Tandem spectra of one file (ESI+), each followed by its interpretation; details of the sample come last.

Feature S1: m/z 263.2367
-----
67.055|335 <C5H7+>
81.070|609 <C6H9+>
93.070|185 <C7H9+>
95.086|664 <C7H11+>
109.101|433 <C8H13+>
121.101|201 <C9H13+>
123.117|229 <C9H15+>
133.101|223 <C10H13+>
245.226|510 <C18H29+ loss of H2O>
263.237|999 <C18H31O+ (precursor)>
-----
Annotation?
Composition C18H31O+; not identified further. Likely class: Fatty Acyls. Estimated probability 1.00. tR 7.9 min.

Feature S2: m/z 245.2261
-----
81.070|206 <C6H9+>
95.085|204 <C7H11+>
105.070|172 <C8H9+>
119.086|235 <C9H11+>
121.101|189 <C9H13+>
133.101|312 <C10H13+>
147.117|264 <C11H15+ loss of C7H14>
161.133|284 <C12H17+ loss of C6H12>
175.148|184 <C13H19+ loss of C5H10>
245.226|999 <C18H29+ (precursor)>
-----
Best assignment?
Composition C18H29+; not identified further. Estimated probability 1.00. tR 7.9 min.

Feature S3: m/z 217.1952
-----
81.070|176 <C6H9+>
95.085|281 <C7H11+>
107.086|221 <C8H11+>
109.101|402 <C8H13+>
119.086|185 <C9H11+ loss of C7H14>
121.101|213 <C9H13+ loss of C7H12>
133.101|205 <C10H13+ loss of C6H12>
147.117|263 <C11H15+ loss of C5H10>
161.132|343 <C12H17+ loss of C4H8>
217.195|999 <C16H25+ (precursor)>
-----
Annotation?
Composition C16H25+; not identified further. Estimated probability 1.00. tR 8.0 min.

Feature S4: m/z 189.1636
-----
81.070|155 <C6H9+>
83.086|170 <C6H11+>
95.085|190 <C7H11+ loss of C7H10>
105.070|272 <C8H9+ loss of C6H12>
119.086|490 <C9H11+ loss of C5H10>
133.101|584 <C10H13+ loss of C4H8>
147.117|344 <C11H15+ loss of C3H6>
149.023|320
161.132|150 <C12H17+ loss of C2H4>
189.164|999 <C14H21+ (precursor)>
-----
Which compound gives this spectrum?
Composition C14H21+; not identified further. May be an in-source fragment. Estimated probability 1.00. tR 8.0 min.

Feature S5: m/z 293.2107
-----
67.054|286 <C5H7+>
71.086|91 <C5H11+>
81.070|391 <C6H9+>
83.086|125 <C6H11+>
95.049|114 <C6H7O+>
95.086|311 <C7H11+>
109.101|98 <C8H13+>
151.112|546 <C10H15O+>
163.112|137 <C11H15O+>
293.210|999 <C18H29O3+ (precursor)>
-----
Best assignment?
Composition C18H29O3+; not identified further. Estimated probability 1.00. tR 8.0 min.

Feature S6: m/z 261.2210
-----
79.054|124 <C6H7+>
81.070|262 <C6H9+>
93.070|235 <C7H9+>
95.086|239 <C7H11+>
107.086|277 <C8H11+>
121.101|262 <C9H13+>
135.117|288 <C10H15+>
149.132|107 <C11H17+>
243.210|279 <C18H27+ loss of H2O>
261.221|999 <C18H29O+ (precursor)>
-----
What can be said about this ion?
Composition C18H29O+; not identified further. Estimated probability 1.00. tR 8.0 min.

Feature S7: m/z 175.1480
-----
69.070|39 <C5H9+>
81.070|41 <C6H9+ loss of C7H10>
95.085|37 <C7H11+ loss of C6H8>
105.070|132 <C8H9+ loss of C5H10>
119.086|427 <C9H11+ loss of C4H8>
133.101|326 <C10H13+ loss of C3H6>
135.044|42
147.117|112 <C11H15+ loss of C2H4>
151.939|157
175.148|999 <C13H19+ (precursor)>
-----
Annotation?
Composition C13H19+; not identified further. Estimated probability 1.00. tR 8.1 min.

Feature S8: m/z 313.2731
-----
57.070|983 <C4H9+>
69.070|628 <C5H9+>
71.086|983 <C5H11+>
81.070|999 <C6H9+>
83.086|703 <C6H11+>
95.086|606 <C7H11+>
97.101|699 <C7H13+>
109.101|451 <C8H13+>
123.117|470 <C9H15+>
141.127|832 <C9H17O+>
-----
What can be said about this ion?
Composition C19H37O3+; not identified further. Likely class: Fatty Acyls. Estimated probability 1.00. tR 8.1 min.

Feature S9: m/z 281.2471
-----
57.070|939 <C4H9+>
67.055|552 <C5H7+>
69.070|424 <C5H9+>
71.086|920 <C5H11+>
81.070|999 <C6H9+>
83.086|371 <C6H11+>
95.086|523 <C7H11+>
107.085|360 <C8H11+>
123.117|348 <C9H15+>
141.127|446 <C9H17O+>
-----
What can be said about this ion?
Composition C18H33O2+; not identified further. Likely class: Fatty Acyls. Estimated probability 1.00. tR 8.1 min.

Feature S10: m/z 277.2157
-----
67.055|361 <C5H7+>
79.054|262 <C6H7+>
81.070|346 <C6H9+>
93.070|469 <C7H9+>
95.085|232 <C7H11+>
107.085|370 <C8H11+>
121.101|829 <C9H13+>
135.117|592 <C10H15+>
149.132|147 <C11H17+>
277.216|999 <C18H29O2+ (precursor)>
-----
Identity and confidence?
Composition C18H29O2+; not identified further. Estimated probability 1.00. tR 8.2 min.

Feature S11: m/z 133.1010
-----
57.034|54
86.096|63
89.002|746
90.001|154
91.054|699 <C7H7+ loss of C3H6>
98.007|411
99.006|72
105.070|999 <C8H9+ loss of C2H4>
117.959|178
133.101|998 <C10H13+ (precursor)>
-----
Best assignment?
Composition C10H13+; not identified further. Estimated probability 1.00. tR 8.2 min.

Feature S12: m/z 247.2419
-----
81.070|381 <C6H9+>
93.070|427 <C7H9+>
95.086|528 <C7H11+>
107.086|399 <C8H11+>
121.101|699 <C9H13+>
124.087|360
135.117|618 <C10H15+>
149.133|426 <C11H17+ loss of C7H14>
163.148|283 <C12H19+ loss of C6H12>
247.242|999 <C18H31+ (precursor)>
-----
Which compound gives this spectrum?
Composition C18H31+; not identified further. Estimated probability 1.00. tR 8.3 min.

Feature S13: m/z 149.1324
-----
69.070|103 <C5H9+ loss of C6H8>
80.948|147
81.070|199 <C6H9+ loss of C5H8>
93.070|792 <C7H9+ loss of C4H8>
105.034|114
107.085|717 <C8H11+ loss of C3H6>
108.056|106
121.029|200
121.101|381 <C9H13+ loss of C2H4>
149.132|999 <C11H17+ (precursor)>
-----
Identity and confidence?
Composition C11H17+; not identified further. Estimated probability 1.00. tR 8.4 min.

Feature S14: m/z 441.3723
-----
81.070|63 <C6H9+>
89.072|48
95.086|103 <C7H11+>
109.101|80 <C8H13+>
121.101|83 <C9H13+>
235.170|129 <C15H23O2+>
441.373|999 <C30H49O2+ (precursor)>
-----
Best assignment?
Composition C30H49O2+; not identified further. Estimated probability 0.93. tR 8.8 min.

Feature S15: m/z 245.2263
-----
81.070|164 <C6H9+>
91.054|169 <C7H7+>
95.085|226 <C7H11+>
105.070|172 <C8H9+>
119.085|196 <C9H11+>
133.101|391 <C10H13+>
147.117|205 <C11H15+ loss of C7H14>
149.132|170 <C11H17+ loss of C7H12>
161.133|275 <C12H17+ loss of C6H12>
245.226|999 <C18H29+ (precursor)>
-----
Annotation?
Composition C18H29+; not identified further. Estimated probability 1.00. tR 8.8 min.

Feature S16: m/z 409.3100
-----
81.070|299 <C6H9+>
95.085|229 <C7H11+>
107.085|156 <C8H11+>
109.101|235 <C8H13+>
135.116|171 <C10H15+>
151.075|999 <C9H11O2+>
189.091|149 <C12H13O2+>
191.107|409 <C12H15O2+>
203.106|394 <C13H15O2+>
409.309|309 <C28H41O2+ (precursor)>
-----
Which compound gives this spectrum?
Composition C28H41O2+; not identified further. Likely class: Prenol lipids. Estimated probability 0.99. tR 9.1 min.
Candidates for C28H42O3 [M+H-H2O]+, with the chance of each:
13'-Hydroxy-gamma-tocotrienol, CC(=CCCC(C)=CCCC(C)=CCCC1(C)CCc2cc(O)c(C)c(C)c2O1)CO, p=10%
not listed, p=90%

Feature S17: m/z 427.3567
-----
55.055|261 <C4H7+>
57.070|72 <C4H9+>
69.070|396 <C5H9+>
71.086|87 <C5H11+>
81.070|243 <C6H9+>
83.086|999 <C6H11+>
95.085|78 <C7H11+>
97.101|71 <C7H13+>
107.085|68 <C8H11+>
427.359|826 <C29H47O2+ (precursor)>
-----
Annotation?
Composition C29H47O2+; not identified further. Likely class: Steroids and steroid derivatives. Estimated probability 1.00. tR 9.1 min.

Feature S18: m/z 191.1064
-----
121.064|24 <C8H9O+ loss of C4H6O>
135.080|367 <C9H11O+ loss of C3H4O>
145.101|76 <C11H13+ loss of CH2O2>
147.080|18 <C10H11O+ loss of C2H4O>
149.023|33
158.073|19
163.112|190 <C11H15O+ loss of CO>
173.096|204 <C12H13O+ loss of H2O>
176.084|113 <C11H12O2+•>
191.106|999 <C12H15O2+ (precursor)>
-----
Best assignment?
Composition C12H15O2+; not identified further. Estimated probability 1.00. tR 9.1 min.

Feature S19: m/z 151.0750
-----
67.055|92 <C5H7+ loss of C4H4O2>
81.070|29 <C6H9+ loss of C3H2O2>
88.005|104
95.086|236 <C7H11+ loss of C2O2>
105.070|30 <C8H9+ loss of CH2O2>
109.076|36
110.072|35
123.080|336 <C8H11O+ loss of CO>
134.071|35
151.076|999 <C9H11O2+ (precursor)>
-----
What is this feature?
Composition C9H11O2+; not identified further. Estimated probability 0.99. tR 9.1 min.

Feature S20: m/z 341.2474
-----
81.070|93 <C6H9+>
95.085|186 <C7H11+>
109.101|205 <C8H13+>
121.102|70 <C9H13+>
123.117|201 <C9H15+>
165.091|999 <C10H13O2+>
189.164|82 <C14H21+>
191.106|74 <C12H15O2+>
205.122|234 <C13H17O2+>
341.248|247 <C23H33O2+ (precursor)>
-----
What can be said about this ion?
Composition C23H33O2+; not identified further. May be an in-source fragment. Estimated probability 0.98. tR 9.3 min.

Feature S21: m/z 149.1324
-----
55.055|51 <C4H7+ loss of C7H10>
69.070|221 <C5H9+ loss of C6H8>
79.054|177 <C6H7+ loss of C5H10>
81.070|270 <C6H9+ loss of C5H8>
91.054|71 <C7H7+ loss of C4H10>
93.070|879 <C7H9+ loss of C4H8>
107.085|724 <C8H11+ loss of C3H6>
121.076|47
121.101|517 <C9H13+ loss of C2H4>
149.132|999 <C11H17+ (precursor)>
-----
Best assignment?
Composition C11H17+; not identified further. Estimated probability 1.00. tR 9.3 min.

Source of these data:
Organism: Homo sapiens
MS platform: Q Exactive
Preparation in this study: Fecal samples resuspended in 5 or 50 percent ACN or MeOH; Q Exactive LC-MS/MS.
Sample: material: feces; extract: 50% acetonitrile
Dataset: Fecal characterization test dataset
Tags: feces
Accession: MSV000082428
